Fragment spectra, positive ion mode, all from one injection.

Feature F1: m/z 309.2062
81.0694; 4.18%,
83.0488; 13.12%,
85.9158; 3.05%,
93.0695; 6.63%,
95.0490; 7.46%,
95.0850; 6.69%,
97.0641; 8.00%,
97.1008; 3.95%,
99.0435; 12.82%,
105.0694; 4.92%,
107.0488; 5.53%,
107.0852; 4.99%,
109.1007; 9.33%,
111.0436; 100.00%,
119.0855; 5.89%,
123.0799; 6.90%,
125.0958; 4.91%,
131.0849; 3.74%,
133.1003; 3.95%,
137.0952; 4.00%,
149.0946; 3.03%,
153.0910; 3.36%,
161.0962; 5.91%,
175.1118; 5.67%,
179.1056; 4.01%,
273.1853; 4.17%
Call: The ion is C18H29O4+. (p = 0.99). Eluted at 12.5 min.
Assigned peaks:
  179.1056 C11H15O2+
  175.1118 C12H15O+
  161.0962 C11H13O+
  137.0952 C9H13O+
  125.0958 C8H13O+
  123.0799 C8H11O+
  119.0855 C9H11+
  111.0436 C6H7O2+
  109.1007 C8H13+
  107.0852 C8H11+
  107.0488 C7H7O+
  105.0694 C8H9+
  99.0435 C5H7O2+
  97.0641 C6H9O+
  95.0850 C7H11+
  95.0490 C6H7O+
  93.0695 C7H9+
  83.0488 C5H7O+
  81.0694 C6H9+

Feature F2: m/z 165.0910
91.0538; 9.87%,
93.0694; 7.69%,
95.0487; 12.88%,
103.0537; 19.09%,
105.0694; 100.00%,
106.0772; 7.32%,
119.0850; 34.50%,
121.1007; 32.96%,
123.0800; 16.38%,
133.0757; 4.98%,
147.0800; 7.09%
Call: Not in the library, but it fragments like 6-Methylcoumarin (Cc1ccc2oc(=O)ccc2c1) offset by +4.0313 = +H4. 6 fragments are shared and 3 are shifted. So [M+H]+ of C10H12O2. Likely change: four more hydrogens. The scaffold is a hypothesis. Eluted at 12.6 min.
Assigned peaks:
  121.1007 C9H13+ (loss of CO2)
  119.0850 C9H11+ (loss of CH2O2)
  105.0694 C8H9+ (loss of C2H4O2)
  103.0537 C8H7+ (loss of C2H6O2)
  95.0487 C6H7O+ (loss of C4H6O)
  91.0538 C7H7+ (loss of C3H6O2)

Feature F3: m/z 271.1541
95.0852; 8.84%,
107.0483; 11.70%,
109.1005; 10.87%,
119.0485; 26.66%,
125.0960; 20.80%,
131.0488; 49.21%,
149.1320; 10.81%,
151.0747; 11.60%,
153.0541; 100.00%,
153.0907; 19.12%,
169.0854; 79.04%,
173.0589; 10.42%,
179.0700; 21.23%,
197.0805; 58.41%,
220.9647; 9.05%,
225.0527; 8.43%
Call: C14H23O5+; most likely C14H22O5 as [M+H]+. No structure assigned. (p = 0.83). Eluted at 12.7 min.
Assigned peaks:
  197.0805 C10H13O4+ (loss of C4H10O)
  173.0589 C11H9O2+ (loss of C3H14O3)
  169.0854 C9H13O3+
  153.0907 C9H13O2+
  153.0541 C8H9O3+
  151.0747 C9H11O2+
  149.1320 C11H17+
  131.0488 C9H7O+
  125.0960 C8H13O+
  119.0485 C8H7O+
  109.1005 C8H13+
  107.0483 C7H7O+
  95.0852 C7H11+

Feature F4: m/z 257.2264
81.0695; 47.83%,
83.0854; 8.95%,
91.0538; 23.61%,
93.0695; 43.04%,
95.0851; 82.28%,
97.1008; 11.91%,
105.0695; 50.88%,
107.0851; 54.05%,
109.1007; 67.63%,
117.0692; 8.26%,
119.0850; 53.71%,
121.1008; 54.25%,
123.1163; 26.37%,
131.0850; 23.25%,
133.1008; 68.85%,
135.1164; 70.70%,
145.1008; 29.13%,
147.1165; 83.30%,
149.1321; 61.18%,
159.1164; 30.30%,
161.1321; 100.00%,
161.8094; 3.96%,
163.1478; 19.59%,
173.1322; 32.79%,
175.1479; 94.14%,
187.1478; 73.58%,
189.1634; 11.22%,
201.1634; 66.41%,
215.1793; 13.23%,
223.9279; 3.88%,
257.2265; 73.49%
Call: The ion is C19H29+. Likely class: Steroids and steroid derivatives. (p = 1.00). Eluted at 12.2 min.
Assigned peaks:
  257.2265 precursor
  215.1793 C16H23+ (loss of C3H6)
  201.1634 C15H21+ (loss of C4H8)
  189.1634 C14H21+ (loss of C5H8)
  187.1478 C14H19+ (loss of C5H10)
  175.1479 C13H19+ (loss of C6H10)
  173.1322 C13H17+ (loss of C6H12)
  163.1478 C12H19+ (loss of C7H10)
  161.1321 C12H17+ (loss of C7H12)
  159.1164 C12H15+ (loss of C7H14)
  149.1321 C11H17+
  147.1165 C11H15+
  145.1008 C11H13+
  135.1164 C10H15+
  133.1008 C10H13+
  131.0850 C10H11+
  123.1163 C9H15+
  121.1008 C9H13+
  119.0850 C9H11+
  117.0692 C9H9+
  109.1007 C8H13+
  107.0851 C8H11+
  105.0695 C8H9+
  97.1008 C7H13+
  95.0851 C7H11+
  93.0695 C7H9+
  91.0538 C7H7+
  83.0854 C6H11+
  81.0695 C6H9+

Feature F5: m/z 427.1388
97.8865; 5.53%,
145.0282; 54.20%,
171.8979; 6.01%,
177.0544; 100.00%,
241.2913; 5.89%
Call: The ion is C23H23O8+. (p = 0.92). Eluted at 12.3 min.
Chance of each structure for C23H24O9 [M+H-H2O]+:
  Diferuloyl glycerol, COc1cc(C=CC(=O)OCC(O)COC(=O)C=Cc2ccc(O)c(OC)c2)ccc1O, p=0.25
  1,2-diferuloyl-glycerol, COc1cc(C=CC(=O)OCC(CO)OC(=O)C=Cc2ccc(O)c(OC)c2)ccc1O, p=0.04
  something else, p=0.71
Assigned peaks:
  177.0544 C10H9O3+
  145.0282 C9H5O2+

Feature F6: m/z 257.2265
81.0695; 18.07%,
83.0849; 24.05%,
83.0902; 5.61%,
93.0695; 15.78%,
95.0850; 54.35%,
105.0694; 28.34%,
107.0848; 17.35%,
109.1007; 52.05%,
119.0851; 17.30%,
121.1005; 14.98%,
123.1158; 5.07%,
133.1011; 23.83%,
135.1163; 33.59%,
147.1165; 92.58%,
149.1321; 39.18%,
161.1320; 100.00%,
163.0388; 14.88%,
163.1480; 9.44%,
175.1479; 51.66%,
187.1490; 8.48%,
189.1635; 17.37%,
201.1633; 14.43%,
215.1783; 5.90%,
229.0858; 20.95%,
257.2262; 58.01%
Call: The ion is C19H29+. Likely class: Steroids and steroid derivatives. (p = 1.00). Eluted at 12.6 min.
Chance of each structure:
  Androstane-3,17-diol, CC12CCC3C(CCC4CC(O)CCC43C)C1CCC2O as [M+H-2H2O]+, p=0.08
  CC12CCCC1C1CC=C3CC(O)CCC3(C)C1CC2 as [M+H-H2O]+, p=0.08
  CC12CCCC=C1CCC1C2CCC2(C)C(O)CCC12 as [M+H-H2O]+, p=0.08
  something else, p=0.76
Assigned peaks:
  257.2262 precursor
  215.1783 C16H23+ (loss of C3H6)
  201.1633 C15H21+ (loss of C4H8)
  189.1635 C14H21+ (loss of C5H8)
  175.1479 C13H19+ (loss of C6H10)
  163.1480 C12H19+ (loss of C7H10)
  161.1320 C12H17+ (loss of C7H12)
  149.1321 C11H17+
  147.1165 C11H15+
  135.1163 C10H15+
  133.1011 C10H13+
  123.1158 C9H15+
  121.1005 C9H13+
  119.0851 C9H11+
  109.1007 C8H13+
  107.0848 C8H11+
  105.0694 C8H9+
  95.0850 C7H11+
  93.0695 C7H9+
  83.0849 C6H11+
  81.0695 C6H9+

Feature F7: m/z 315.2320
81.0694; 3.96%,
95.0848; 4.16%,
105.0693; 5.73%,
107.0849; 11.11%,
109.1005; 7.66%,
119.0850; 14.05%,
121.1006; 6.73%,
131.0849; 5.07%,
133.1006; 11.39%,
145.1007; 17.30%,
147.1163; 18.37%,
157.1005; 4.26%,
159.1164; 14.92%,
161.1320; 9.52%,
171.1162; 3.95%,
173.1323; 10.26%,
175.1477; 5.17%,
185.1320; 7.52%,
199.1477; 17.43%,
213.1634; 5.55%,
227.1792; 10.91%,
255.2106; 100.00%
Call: The ion is C21H31O2+. (p = 1.00). Eluted at 12.4 min.
Assigned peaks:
  255.2106 C19H27+ (loss of C2H4O2)
  227.1792 C17H23+ (loss of C4H8O2)
  213.1634 C16H21+
  199.1477 C15H19+
  185.1320 C14H17+
  175.1477 C13H19+
  173.1323 C13H17+
  161.1320 C12H17+
  159.1164 C12H15+
  157.1005 C12H13+
  147.1163 C11H15+
  145.1007 C11H13+
  133.1006 C10H13+
  131.0849 C10H11+
  121.1006 C9H13+
  119.0850 C9H11+
  109.1005 C8H13+
  107.0849 C8H11+
  105.0693 C8H9+
  95.0848 C7H11+

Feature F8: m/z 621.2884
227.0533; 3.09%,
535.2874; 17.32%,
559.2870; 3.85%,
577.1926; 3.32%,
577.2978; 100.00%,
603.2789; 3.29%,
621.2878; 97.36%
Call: C30H46NaO12+; most likely C30H46O12 as [M+Na]+. No structure assigned. (p = 0.95). Eluted at 12.5 min.
Assigned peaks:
  621.2878 precursor
  577.2978 C29H46NaO10+ (loss of CO2)

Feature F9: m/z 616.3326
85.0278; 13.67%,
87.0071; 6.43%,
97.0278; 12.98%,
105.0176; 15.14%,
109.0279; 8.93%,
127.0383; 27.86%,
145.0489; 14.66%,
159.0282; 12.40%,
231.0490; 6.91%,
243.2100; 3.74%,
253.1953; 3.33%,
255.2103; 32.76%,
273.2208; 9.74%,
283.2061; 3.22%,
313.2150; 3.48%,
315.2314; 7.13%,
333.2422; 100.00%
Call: C30H50NO12+; most likely C30H46O12 as [M+NH4]+. No structure assigned. Likely class: Prenol lipids. (p = 0.99). Eluted at 12.4 min.
Assigned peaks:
  333.2422 C21H33O3+
  315.2314 C21H31O2+
  273.2208 C19H29O+
  255.2103 C19H27+
  231.0490 C9H11O7+
  159.0282 C6H7O5+
  145.0489 C6H9O4+
  127.0383 C6H7O3+
  109.0279 C6H5O2+
  105.0176 C3H5O4+
  97.0278 C5H5O2+
  87.0071 C3H3O3+
  85.0278 C4H5O2+

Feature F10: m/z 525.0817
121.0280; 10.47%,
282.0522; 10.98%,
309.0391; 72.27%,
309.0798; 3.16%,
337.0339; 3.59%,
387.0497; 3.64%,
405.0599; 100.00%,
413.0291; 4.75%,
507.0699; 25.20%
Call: C29H17O10+; most likely C29H16O10 as [M+H]+. No structure assigned. (p = 0.94). Eluted at 12.4 min.
Chance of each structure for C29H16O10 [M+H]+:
  Cc1cc(O)c2c(c1)C(=O)c1c(c(O)cc(O)c1-c1c(O)cc(O)c3c1C(=O)c1cccc(O)c1C3=O)C2=O (in silico), p=0.10
  Cc1cc(O)c2c(c1)C(=O)c1cc(O)c(-c3c(O)cc4c(c3O)C(=O)c3c(O)cccc3C4=O)c(O)c1C2=O (in silico), p=0.08
  something else, p=0.82
Assigned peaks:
  507.0699 C29H15O9+ (loss of H2O)
  405.0599 C22H13O8+
  309.0391 C17H9O6+
  282.0522 C16H10O5+•
  121.0280 C7H5O2+

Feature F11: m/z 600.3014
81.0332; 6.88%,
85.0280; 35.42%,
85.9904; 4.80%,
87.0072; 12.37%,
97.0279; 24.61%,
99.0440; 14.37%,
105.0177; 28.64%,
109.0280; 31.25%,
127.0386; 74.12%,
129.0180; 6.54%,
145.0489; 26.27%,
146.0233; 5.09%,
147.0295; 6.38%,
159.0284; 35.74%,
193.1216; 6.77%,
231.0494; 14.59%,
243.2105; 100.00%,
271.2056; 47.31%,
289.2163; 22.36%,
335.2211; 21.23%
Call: C29H46NO12+; most likely C29H42O12 as [M+NH4]+. No structure assigned. (p = 0.98). Eluted at 12.3 min.
Assigned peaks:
  335.2211 C20H31O4+
  271.2056 C19H27O+
  243.2105 C18H27+
  231.0494 C9H11O7+
  193.1216 C12H17O2+
  159.0284 C6H7O5+
  145.0489 C6H9O4+
  129.0180 C5H5O4+
  127.0386 C6H7O3+
  109.0280 C6H5O2+
  105.0177 C3H5O4+
  99.0440 C5H7O2+
  97.0279 C5H5O2+
  87.0072 C3H3O3+
  85.0280 C4H5O2+
  81.0332 C5H5O+

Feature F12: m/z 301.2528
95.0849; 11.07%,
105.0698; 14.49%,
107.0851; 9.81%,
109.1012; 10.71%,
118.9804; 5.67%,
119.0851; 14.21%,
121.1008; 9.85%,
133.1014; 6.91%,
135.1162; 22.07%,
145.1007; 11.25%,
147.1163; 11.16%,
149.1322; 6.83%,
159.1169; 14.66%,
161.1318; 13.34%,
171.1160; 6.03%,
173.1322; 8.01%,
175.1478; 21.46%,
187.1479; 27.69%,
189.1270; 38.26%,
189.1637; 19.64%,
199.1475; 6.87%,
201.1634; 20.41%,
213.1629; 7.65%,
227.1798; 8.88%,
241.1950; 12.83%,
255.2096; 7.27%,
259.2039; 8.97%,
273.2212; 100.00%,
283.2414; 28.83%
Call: The ion is C21H33O+. (p = 1.00). Eluted at 12.6 min.
Chance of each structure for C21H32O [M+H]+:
  Allylestrenol, C=CCC1(O)CCC2C3CCC4=CCCCC4C3CCC21C, p=0.40
  C=CC1(C)C=C2CCC3C(C)(C(C)=O)CCCC3(C)C2CC1, p=0.05
  C=CC1CCC2C3CCC4CC(=O)CCC4(C)C3CCC12C, p=0.03
  something else, p=0.52
Assigned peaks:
  283.2414 C21H31+ (loss of H2O)
  273.2212 C19H29O+ (loss of C2H4)
  259.2039 C18H27O+ (loss of C3H6)
  255.2096 C19H27+ (loss of C2H6O)
  241.1950 C18H25+ (loss of C3H8O)
  213.1629 C16H21+ (loss of C5H12O)
  201.1634 C15H21+
  199.1475 C15H19+
  189.1637 C14H21+
  189.1270 C13H17O+
  187.1479 C14H19+
  175.1478 C13H19+
  173.1322 C13H17+
  171.1160 C13H15+
  161.1318 C12H17+
  159.1169 C12H15+
  149.1322 C11H17+
  147.1163 C11H15+
  145.1007 C11H13+
  135.1162 C10H15+
  133.1014 C10H13+
  121.1008 C9H13+
  119.0851 C9H11+
  109.1012 C8H13+
  107.0851 C8H11+
  105.0698 C8H9+
  95.0849 C7H11+

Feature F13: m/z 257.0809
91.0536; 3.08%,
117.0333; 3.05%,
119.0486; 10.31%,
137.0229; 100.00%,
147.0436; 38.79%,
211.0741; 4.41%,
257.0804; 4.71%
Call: [M+H]+, C15H12O4, O=C(C=Cc1ccc(O)cc1)c1ccc(O)cc1O, isoliquiritigenin [level 2] Ambiguous: Liquiritigenin (O=C1CC(c2ccc(O)cc2)Oc2cc(O)ccc21) fits too. Eluted at 12.5 min.
Assigned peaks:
  257.0804 precursor
  211.0741 C14H11O2+ (loss of CH2O2)
  147.0436 C9H7O2+
  137.0229 C7H5O3+
  119.0486 C8H7O+
  117.0333 C8H5O+

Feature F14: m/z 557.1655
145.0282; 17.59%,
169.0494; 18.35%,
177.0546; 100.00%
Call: The ion is C28H29O12+. Likely class: Cinnamic acids and derivatives. (p = 0.91). Eluted at 12.4 min.
Assigned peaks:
  177.0546 C10H9O3+
  169.0494 C8H9O4+
  145.0282 C9H5O2+

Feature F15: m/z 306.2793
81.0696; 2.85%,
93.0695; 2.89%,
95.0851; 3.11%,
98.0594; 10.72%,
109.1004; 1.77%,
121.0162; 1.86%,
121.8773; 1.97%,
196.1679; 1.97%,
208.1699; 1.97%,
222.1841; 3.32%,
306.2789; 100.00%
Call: C20H36NO+; most likely C20H35NO as [M+H]+. No structure assigned. (p = 0.92). Eluted at 12.5 min.
Assigned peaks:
  306.2789 precursor
  222.1841 C14H24NO+ (loss of C6H12)
  208.1699 C13H22NO+ (loss of C7H14)
  109.1004 C8H13+
  98.0594 C5H8NO+
  95.0851 C7H11+
  93.0695 C7H9+
  81.0696 C6H9+

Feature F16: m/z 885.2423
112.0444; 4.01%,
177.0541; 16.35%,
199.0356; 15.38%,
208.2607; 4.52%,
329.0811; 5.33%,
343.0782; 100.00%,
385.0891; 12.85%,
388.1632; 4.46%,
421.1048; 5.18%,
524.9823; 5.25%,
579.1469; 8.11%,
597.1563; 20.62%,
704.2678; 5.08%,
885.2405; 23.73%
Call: COc1cc(C=CC(=O)OCC2OC(COC(C)=O)(OC3OC(COC(C)=O)C(OC(C)=O)C(O)C3OC(C)=O)C(OC(=O)C=Cc3ccc(O)c(OC)c3)C2O)ccc1O or a close isomer (C40H46O21, [M+Na]+). Likely class: Carboxylic acids and derivatives. (p = 0.94). Eluted at 12.4 min.
Chance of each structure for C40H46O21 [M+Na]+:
  COc1cc(C=CC(=O)OCC2OC(COC(C)=O)(OC3OC(COC(C)=O)C(OC(C)=O)C(O)C3OC(C)=O)C(OC(=O)C=Cc3ccc(O)c(OC)c3)C2O)ccc1O, p=0.17
  COc1cc(C=CC(=O)OCC2OC(COC(C)=O)(OC3OC(COC(C)=O)C(O)C(OC(C)=O)C3OC(C)=O)C(OC(=O)C=Cc3ccc(O)c(OC)c3)C2O)ccc1O, p=0.10
  COc1cc(C=CC(=O)OCC2OC(COC(C)=O)(OC3OC(COC(C)=O)C(OC(C)=O)C(OC(C)=O)C3O)C(OC(=O)C=Cc3ccc(O)c(OC)c3)C2O)ccc1O, p=0.06
  COc1cc(C=CC(=O)OCC2OC(CO)(OC3OC(COC(C)=O)C(OC(C)=O)C(O)C3OC(C)=O)C(OC(=O)C=Cc3ccc(OC(C)=O)c(OC)c3)C2O)ccc1O (in silico), p=0.04
  something else, p=0.63
Assigned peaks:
  885.2405 precursor
  597.1563 C28H30NaO13+
  421.1048 C27H17O5+
  385.0891 C18H18NaO8+
  343.0782 C16H16NaO7+
  199.0356 C10H8NaO3+
  177.0541 C10H9O3+

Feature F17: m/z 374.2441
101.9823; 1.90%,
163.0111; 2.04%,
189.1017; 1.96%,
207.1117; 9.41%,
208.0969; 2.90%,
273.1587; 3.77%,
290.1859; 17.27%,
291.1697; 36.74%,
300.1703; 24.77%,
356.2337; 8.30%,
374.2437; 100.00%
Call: C21H32N3O3+; most likely C21H31N3O3 as [M+H]+. No structure assigned. (p = 0.86). Eluted at 12.5 min.
Assigned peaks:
  374.2437 precursor
  300.1703 C17H22N3O2+ (loss of C4H10O)
  291.1697 C16H23N2O3+ (loss of C5H9N)
  290.1859 C16H24N3O2+ (loss of C5H8O)
  273.1587 C16H21N2O2+
  208.0969 C11H14NO3+
  207.1117 C11H15N2O2+
  189.1017 C11H13N2O+

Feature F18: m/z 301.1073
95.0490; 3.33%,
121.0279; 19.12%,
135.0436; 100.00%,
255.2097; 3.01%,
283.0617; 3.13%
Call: C17H17O5+; most likely C17H16O5 as [M+H]+. No structure assigned. (p = 0.88). Eluted at 12.3 min.
Assigned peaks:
  135.0436 C8H7O2+
  121.0279 C7H5O2+

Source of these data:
Sample origin: Sorghum bicolor
Acquired on: Orbitrap Fusion
Sample metadata: strain: accession PI29; method: HSS T3 reversed-phase LC, positive ESI, Orbitrap Fusion; material: root
Data set: Sorghum Root Metabolomics
Repository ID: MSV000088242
